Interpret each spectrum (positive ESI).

spec = Spectrum(spectrum_id="S1", precursor_mz=828.6884, charge="1+", msms=[(826.6526, 13), (812.6703, 10), (766.5682, 13), (688.6324, 7, "C41H87NO4P+"), (688.5594, 8, "C39H79NO6P+"), (649.6276, 9), (648.6240, 20), (642.5876, 8), (631.6306, 9), (630.6143, 18, "C42H80NO2+"), (626.5880, 8), (497.3175, 7), (472.3516, 8, "C26H51NO4P+"), (444.0443, 7), (406.2518, 10), (384.3761, 11), (295.1508, 7), (292.2994, 8, "C20H38N+"), (265.2657, 7), (264.2684, 29), (247.2688, 9), (235.2315, 7), (212.1593, 9), (184.0726, 100), (168.1091, 8), (167.0903, 8), (166.0956, 40), (165.1125, 7, "C7H17O4+"), (162.0992, 8), (151.0422, 9), (125.0638, 8), (124.0843, 9), (107.0542, 7), (101.0526, 7), (98.9811, 9), (95.0555, 8)])
Result: ether phosphatidylcholine; PC O-40:2; C48H94NO7P; [M+H]+. Retention 11.3 min.

spec = Spectrum(spectrum_id="S2", precursor_mz=768.5553, charge="1+", msms=[(726.5139, 11, "C41H75O8P+•"), (712.5157, 11), (709.5168, 10, "C41H74O7P+"), (630.5402, 9), (629.5511, 13, "C41H73O4+"), (628.5359, 38), (627.5348, 64, "C41H71O4+"), (625.5176, 9), (606.5495, 14), (605.5692, 9), (533.3508, 7), (482.5496, 8), (466.5370, 7, "C32H68N+"), (464.3070, 10, "C27H45O4P+•"), (457.4068, 7), (382.3054, 7, "C19H45NO4P+"), (361.2751, 14, "C23H37O3+"), (345.3125, 8, "C24H41O+"), (341.3046, 17, "C21H41O3+"), (291.2344, 7), (233.0698, 7), (230.1987, 8), (209.1251, 10), (203.1785, 8, "C15H23+"), (199.2074, 8), (184.0732, 100), (164.0075, 14), (155.0142, 7), (151.1162, 7), (146.9819, 8), (129.0662, 9), (121.0991, 7), (120.9644, 13), (112.1236, 7), (111.1197, 7), (86.0929, 7)])
Result: Composition C43H79NO8P+; not identified further. Likely class: Glycerophospholipids. Retention 12.0 min.

spec = Spectrum(spectrum_id="S3", precursor_mz=702.5444, charge="1+", msms=[(700.6638, 9), (699.5718, 9), (667.2361, 8), (665.8890, 7), (606.4704, 7), (562.5289, 9, "C33H73NO3P+"), (561.5173, 14), (438.2984, 6, "C21H45NO6P+"), (436.3550, 7, "C23H51NO4P+"), (409.7943, 7), (392.3155, 7, "C24H42NO3+"), (365.2664, 11, "C22H37O4+"), (364.2596, 25, "C18H39NO4P+"), (341.2977, 9), (340.2952, 13), (339.2908, 100, "C21H39O3+"), (338.2798, 11), (337.2745, 43, "C21H37O3+"), (325.2743, 11, "C20H37O3+"), (321.2185, 7, "C16H34O4P+"), (313.2752, 9, "C19H37O3+"), (279.2659, 13), (270.2807, 7), (268.2859, 6), (265.2502, 9), (264.2700, 7), (233.0724, 7), (184.0722, 61), (176.1151, 7), (155.0083, 7), (135.1145, 13), (129.0818, 6), (111.1174, 13, "C8H15+"), (97.0977, 8), (95.0809, 7), (93.0630, 7)])
Result: Composition C39H77NO7P+; not identified further. Likely class: Glycerophospholipids. Retention 11.5 min.

spec = Spectrum(spectrum_id="S4", precursor_mz=538.5173, charge="1+", msms=[(520.5112, 14, "C34H66NO2+"), (515.7271, 10), (493.2927, 9), (482.8586, 10), (462.4660, 10, "C31H60NO+"), (434.8200, 13), (428.7767, 10), (424.3510, 9), (415.0459, 9), (398.8226, 13), (371.2044, 11), (368.4558, 10), (362.6903, 10), (359.0765, 10), (357.2256, 9), (357.0716, 9), (334.7299, 9), (328.1688, 10), (305.1027, 9), (283.2833, 14), (282.8883, 9), (282.3235, 9), (282.2781, 25, "C18H36NO+"), (267.9001, 9), (266.2735, 14), (265.2737, 14), (264.2666, 100), (254.9423, 12), (253.2744, 11), (252.2688, 15, "C17H34N+"), (200.8911, 9), (198.8620, 12), (188.0062, 13), (175.0824, 11), (111.1152, 9), (95.0853, 11, "C7H11+")])
Result: [M+H]+ of Cer 18:1;O2/16:0, C34H67NO3 (rule-based lipid annotation). Retention 13.4 min.

spec = Spectrum(spectrum_id="S5", precursor_mz=786.6003, charge="1+", msms=[(786.5974, 11, "C44H85NO8P+ (precursor)"), (784.5751, 5), (731.4868, 3), (727.7230, 4), (723.4916, 4), (689.6534, 4), (673.6346, 4), (649.5038, 5), (606.5395, 4), (605.5483, 8, "C39H73O4+"), (604.5347, 4), (577.5190, 3), (553.3291, 4), (530.3112, 5), (527.4631, 4), (489.2444, 4), (475.1632, 3), (400.1463, 4), (393.1746, 3), (392.3316, 4), (353.1203, 3), (352.2841, 5, "C21H38NO3+"), (327.3344, 4), (267.2632, 3), (214.1189, 4), (185.0757, 15), (184.0731, 100), (147.9802, 3), (146.9846, 3), (138.0893, 4), (136.9331, 4), (124.9986, 3), (123.1004, 3), (111.1154, 4), (104.1031, 3), (86.0950, 4)])
Result: Composition C44H85NO8P+; not identified further. Likely class: Glycerophospholipids. Retention 12.5 min.

spec = Spectrum(spectrum_id="S6", precursor_mz=636.6284, charge="1+", msms=[(634.5506, 9), (634.4941, 17), (633.6310, 13), (633.6009, 12), (633.5612, 9), (499.4573, 8), (482.5299, 9, "C32H68NO+"), (459.3889, 8), (436.1968, 8), (403.2332, 8), (390.3529, 9), (352.2611, 9), (339.2898, 15, "C21H39O3+"), (316.2764, 8), (306.2259, 9), (295.1616, 9), (283.2899, 13), (282.2779, 42, "C18H36NO+"), (278.2856, 14, "C19H36N+"), (268.2951, 16), (266.2809, 14), (265.2700, 29), (264.2677, 100), (253.2682, 10), (252.2652, 13), (250.2560, 16), (219.7721, 8), (219.1360, 9), (209.0815, 9), (205.1565, 8), (189.0870, 9), (186.1220, 8), (184.0721, 17), (124.0811, 8), (109.1003, 19, "C8H13+"), (82.0628, 9)])
Result: ceramide; Cer 18:1;O2/23:0; C41H81NO3; [M+H]+. Retention 12.8 min.

spec = Spectrum(spectrum_id="S7", precursor_mz=520.5082, charge="1+", msms=[(487.0388, 16), (458.2861, 13), (432.2617, 14), (424.2648, 18), (399.1838, 13), (378.3000, 13), (317.9294, 13), (315.0156, 12), (313.8031, 15), (302.9543, 15), (289.2931, 12), (283.2728, 12), (282.2870, 18), (279.9969, 13), (279.9504, 14), (275.0233, 13), (265.2717, 29), (264.2690, 100), (261.9372, 14), (252.8612, 16), (252.2658, 25), (233.1086, 12), (227.1411, 12), (189.0679, 14), (184.9739, 17), (184.0752, 17), (164.0898, 16), (157.0150, 13), (155.0063, 14), (148.0162, 15), (131.0882, 14), (117.9930, 12), (110.1096, 17), (98.0598, 18, "C5H8NO+"), (96.0797, 13, "C6H10N+"), (83.0834, 19)])
Result: ceramide; Cer 18:1;O2/16:0; C34H67NO3; [M+H-H2O]+. Double-bond positions are not determined. Retention 13.3 min.

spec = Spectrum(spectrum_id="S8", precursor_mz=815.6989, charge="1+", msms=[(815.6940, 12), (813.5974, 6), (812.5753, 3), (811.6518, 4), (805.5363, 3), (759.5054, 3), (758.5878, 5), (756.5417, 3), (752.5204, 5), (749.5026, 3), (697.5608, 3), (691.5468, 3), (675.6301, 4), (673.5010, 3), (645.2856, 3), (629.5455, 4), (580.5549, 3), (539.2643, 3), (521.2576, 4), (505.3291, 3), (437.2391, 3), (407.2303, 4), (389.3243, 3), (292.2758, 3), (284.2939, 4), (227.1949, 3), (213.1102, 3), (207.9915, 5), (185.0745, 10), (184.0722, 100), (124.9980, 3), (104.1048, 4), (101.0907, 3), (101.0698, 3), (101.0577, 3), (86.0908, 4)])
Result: sphingomyelin; SM 42:1;O2; C47H95N2O6P; [M+H]+. Retention 11.0 min.

spec = Spectrum(spectrum_id="S9", precursor_mz=648.6288, charge="1+", msms=[(646.6287, 51), (646.4631, 15), (645.6111, 15), (645.4570, 12), (632.6310, 40), (631.5156, 13), (612.5570, 13), (585.4508, 13), (580.3110, 13), (542.8619, 13), (536.5701, 19), (366.3677, 14), (365.3487, 13), (336.2225, 14), (323.2932, 12, "C21H39O2+"), (315.2873, 14, "C19H39O3+"), (297.2381, 13), (288.0772, 13), (285.2971, 14), (284.2927, 12, "C18H38NO+"), (283.2876, 14), (282.2799, 36, "C18H36NO+"), (267.2821, 12), (266.2849, 13, "C18H36N+"), (265.2705, 30), (264.2670, 100), (262.2536, 18, "C18H32N+"), (253.2729, 13), (217.1923, 16), (211.1387, 14), (159.1168, 15, "C12H15+"), (114.0894, 12), (101.0712, 24), (97.0995, 18), (87.0397, 16), (78.0294, 18)])
Result: Cer 18:1;O2/24:1, C42H81NO3, [M+H]+; ceramide by its class-specific fragments. Retention 11.1 min.

spec = Spectrum(spectrum_id="S10", precursor_mz=650.6447, charge="1+", msms=[(648.6058, 8), (647.6270, 7), (634.6119, 7, "C41H80NO3+"), (633.6268, 7), (632.6325, 5, "C42H82NO2+"), (618.5641, 6), (614.6212, 9, "C42H80NO+"), (602.6205, 7, "C41H80NO+"), (511.3530, 7), (503.1246, 6), (483.5270, 5), (417.2396, 5), (354.2637, 6), (310.3221, 7), (282.3268, 5), (282.2784, 27, "C18H36NO+"), (267.2985, 7), (266.2701, 7), (265.2710, 17), (264.2689, 100), (253.2670, 9), (252.3178, 6), (252.2671, 20, "C17H34N+"), (250.2507, 6), (247.2401, 8, "C18H31+"), (213.1104, 6), (201.1080, 5), (184.0829, 6), (175.0798, 5), (138.0914, 5, "C8H12NO+"), (136.0735, 8), (132.1052, 6), (123.1087, 5), (111.0670, 7), (109.1003, 9, "C8H13+"), (58.0854, 6)])
Result: [M+H]+ of Cer 18:1;O2/24:0, C42H83NO3 (rule-based lipid annotation). Retention 13.1 min.

spec = Spectrum(spectrum_id="S11", precursor_mz=548.5384, charge="1+", msms=[(546.5394, 55), (546.4590, 82), (545.5643, 65), (545.3937, 57), (545.2684, 37), (510.5628, 35), (504.3782, 35), (503.4902, 39), (501.3592, 46), (492.5574, 59), (335.3229, 35), (311.1607, 35), (284.2996, 39), (282.3182, 46), (282.2798, 39, "C18H36NO+"), (274.1701, 35), (269.3009, 45), (265.2751, 35), (265.1967, 40), (264.2686, 100), (252.2691, 52, "C17H34N+"), (243.8334, 57), (224.1640, 42, "C13H22NO2+"), (222.2278, 38), (205.1565, 34), (193.1514, 39), (189.1636, 46, "C14H21+"), (183.1374, 42, "C11H19O2+"), (137.0957, 77, "C9H13O+"), (125.0817, 35), (124.0870, 100), (119.0795, 41), (113.0324, 42), (109.1005, 48, "C8H13+"), (97.0937, 42), (97.0271, 39)])
Result: Head-group and chain ions give ceramide: Cer 18:1;O2/18:0, C36H71NO3, [M+H-H2O]+. Double-bond positions are not determined. Retention 12.1 min.

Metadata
Source given for the study: Pseudomonas aeruginosa group
MS platform: maXis
Sample metadata: setting: pH 8; health: cystic fibrosis; material: sputum culture in artificial CF medium
Project: WinCF pH Experiments
Tags: cystic fibrosis
